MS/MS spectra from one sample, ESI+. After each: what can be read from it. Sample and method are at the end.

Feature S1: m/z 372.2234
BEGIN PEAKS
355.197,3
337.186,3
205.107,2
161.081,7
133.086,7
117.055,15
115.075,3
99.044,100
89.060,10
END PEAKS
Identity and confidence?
Main product ions: 117.055 C5H9O3+, 99.044 C5H7O2+. C15H34NO9+; most likely C15H30O9 as [M+NH4]+. No structure assigned. (p = 0.99). RT 3.7 min.
Structure candidates for C15H30O9 [M+NH4]+, most likely first: O=C(O)CCOCCOCCOCCOCCOCCOCCO 30%; other 70%

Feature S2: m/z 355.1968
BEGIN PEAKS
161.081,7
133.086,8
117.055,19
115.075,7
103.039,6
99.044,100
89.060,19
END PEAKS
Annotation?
Fragment formulas: 117.055 C5H9O3+, 99.044 C5H7O2+, 89.060 C4H9O2+. C15H31O9+; most likely C15H30O9 as [M+H]+. No structure assigned. Likely class: Carboxylic acids and derivatives. (p = 0.98). RT 3.7 min.
Structure candidates for C15H30O9 [M+H]+, most likely first: O=C(O)CCOCCOCCOCCOCCOCCOCCO 45%; O=C(CCOCCOCCOCCO)OCCOCCOCCO (in silico) 4%; other 51%

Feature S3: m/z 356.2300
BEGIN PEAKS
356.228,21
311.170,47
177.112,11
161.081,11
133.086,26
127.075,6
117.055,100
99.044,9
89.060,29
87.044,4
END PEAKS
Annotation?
Fragments: 311.170 C13H27O8+, 161.081 C7H13O4+, 117.055 C5H9O3+, 89.060 C4H9O2+. C15H34NO8+; most likely C15H30O8 as [M+NH4]+. No structure assigned. (p = 0.94). RT 3.7 min.
Structure candidates for C15H30O8 [M+NH4]+, most likely first: CCOCCOCCOCCOCCOCCOCC(=O)OC 30%; CCOC(=O)CCOCCOCCOCCOCCOCCO 4%; other 66%

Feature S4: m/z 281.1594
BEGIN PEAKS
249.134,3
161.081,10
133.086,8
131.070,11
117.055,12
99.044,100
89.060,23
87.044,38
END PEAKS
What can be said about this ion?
Peaks explained: 161.081 C7H13O4+, 131.070 C6H11O3+, 117.055 C5H9O3+, 99.044 C5H7O2+, 89.060 C4H9O2+, 87.044 C4H7O2+. C12H25O7+; most likely C12H24O7 as [M+H]+. No structure assigned. (p = 0.97). RT 3.8 min.
Structure candidates for C12H24O7 [M+H]+, most likely first: COC(=O)CCOCCOCCOCCOCCO 30%; COCCOC(=O)CCOCCOCCOCCO (in silico) 4%; other 66%

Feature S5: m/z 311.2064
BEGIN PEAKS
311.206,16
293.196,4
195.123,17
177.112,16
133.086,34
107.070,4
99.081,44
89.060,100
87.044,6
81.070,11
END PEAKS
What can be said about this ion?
Fragments: 195.123 C8H19O5+, 99.081 C6H11O+, 89.060 C4H9O2+, 81.070 C6H9+. C14H31O7+; most likely C14H30O7 as [M+H]+. No structure assigned. Likely class: Organooxygen compounds. (p = 0.99). RT 3.9 min.
Structure candidates for C14H30O7 [M+H]+, most likely first: CCC(CO)(CO)COCCOCCOCCOCCO 49%; other 51%

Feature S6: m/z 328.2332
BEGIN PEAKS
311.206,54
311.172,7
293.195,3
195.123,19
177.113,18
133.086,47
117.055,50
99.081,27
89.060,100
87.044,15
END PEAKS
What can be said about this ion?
Assigned ions: 195.123 C8H19O5+, 117.055 C5H9O3+, 99.081 C6H11O+, 89.060 C4H9O2+. C14H34NO7+; most likely C14H30O7 as [M+NH4]+. No structure assigned. (p = 0.98). RT 3.9 min.
Structure candidates for C14H30O7 [M+NH4]+, most likely first: CCC(CO)(CO)COCCOCCOCCOCCO 30%; CC(O)COC(C)COCCOCCOCCOCCO (in silico) 3%; CCCOCC(O)COCCOCCOCCOCCO (in silico) 3%; other 64%

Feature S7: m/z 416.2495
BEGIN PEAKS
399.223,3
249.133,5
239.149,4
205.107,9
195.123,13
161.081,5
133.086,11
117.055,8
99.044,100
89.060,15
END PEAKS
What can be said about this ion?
Fragments: 205.107 C9H17O5+, 195.123 C8H19O5+, 99.044 C5H7O2+, 89.060 C4H9O2+. C17H38NO10+; most likely C17H34O10 as [M+NH4]+. No structure assigned. Likely class: Carboxylic acids and derivatives. (p = 0.91). RT 3.9 min.
Structure candidates for C17H34O10 [M+NH4]+, most likely first: O=C(O)CCOCCOCCOCCOCCOCCOCCOCCO 26%; O=C(CCOCCOCCOCCOCCOCCOCCO)OCCO (in silico) 5%; O=C(CCOCCOCCOCCOCCO)OCCOCCOCCO (in silico) 3%; other 66%

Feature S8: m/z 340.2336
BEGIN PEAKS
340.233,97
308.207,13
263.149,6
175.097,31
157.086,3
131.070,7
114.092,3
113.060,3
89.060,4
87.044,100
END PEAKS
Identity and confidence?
Ion formula C15H34NO7+; adduct and structure open. This ion alone may not settle the call. (p = 0.97). RT 3.9 min.

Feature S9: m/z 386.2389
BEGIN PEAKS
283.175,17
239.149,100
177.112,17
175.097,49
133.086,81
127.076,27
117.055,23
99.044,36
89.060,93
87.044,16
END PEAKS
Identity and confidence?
Fragment formulas: 239.149 C10H23O6+, 89.060 C4H9O2+. C16H36NO9+; most likely C16H32O9 as [M+NH4]+. No structure assigned. (p = 0.99). RT 4.0 min.

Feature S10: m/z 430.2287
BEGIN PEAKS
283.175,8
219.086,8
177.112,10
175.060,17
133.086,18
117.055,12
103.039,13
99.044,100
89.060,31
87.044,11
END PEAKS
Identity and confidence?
Assigned ions: 175.060 C7H11O5+, 99.044 C5H7O2+, 89.060 C4H9O2+. C17H36NO11+; most likely C17H32O11 as [M+NH4]+. No structure assigned. (p = 0.87). RT 4.0 min.

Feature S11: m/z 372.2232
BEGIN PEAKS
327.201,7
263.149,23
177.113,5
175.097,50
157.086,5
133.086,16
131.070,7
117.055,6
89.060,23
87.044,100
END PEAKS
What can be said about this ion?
Peaks explained: 327.201 C14H31O8+, 263.149 C12H23O6+, 175.097 C8H15O4+, 131.070 C6H11O3+, 89.060 C4H9O2+, 87.044 C4H7O2+. C15H34NO9+; most likely C15H30O9 as [M+NH4]+. No structure assigned. (p = 0.82). RT 4.0 min.
Structure candidates for C15H30O9 [M+NH4]+, most likely first: O=C(O)CCOCCOCCOCCOCCOCCOCCO 33%; other 67%

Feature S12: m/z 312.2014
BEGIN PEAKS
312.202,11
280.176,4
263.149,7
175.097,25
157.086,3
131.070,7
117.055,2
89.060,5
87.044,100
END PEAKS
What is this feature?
Assigned ions: 263.149 C12H23O6+, 131.070 C6H11O3+, 89.060 C4H9O2+, 87.044 C4H7O2+. C13H30NO7+; most likely C13H26O7 as [M+NH4]+. No structure assigned. Likely class: Organooxygen compounds. (p = 0.99). RT 4.0 min.
Structure candidates for C13H26O7 [M+NH4]+, most likely first: COCCOCCOCCOCCOCCOC(C)=O 18%; 2-methoxy-1,4,7,10,13,16-hexaoxacyclooctadecane, COC1COCCOCCOCCOCCOCCO1 7%; COCCOCCOCCOCCOCCOCC=O 3%; other 72%

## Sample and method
Source given for the study: environmental samples
Instrument: Q Exactive
Study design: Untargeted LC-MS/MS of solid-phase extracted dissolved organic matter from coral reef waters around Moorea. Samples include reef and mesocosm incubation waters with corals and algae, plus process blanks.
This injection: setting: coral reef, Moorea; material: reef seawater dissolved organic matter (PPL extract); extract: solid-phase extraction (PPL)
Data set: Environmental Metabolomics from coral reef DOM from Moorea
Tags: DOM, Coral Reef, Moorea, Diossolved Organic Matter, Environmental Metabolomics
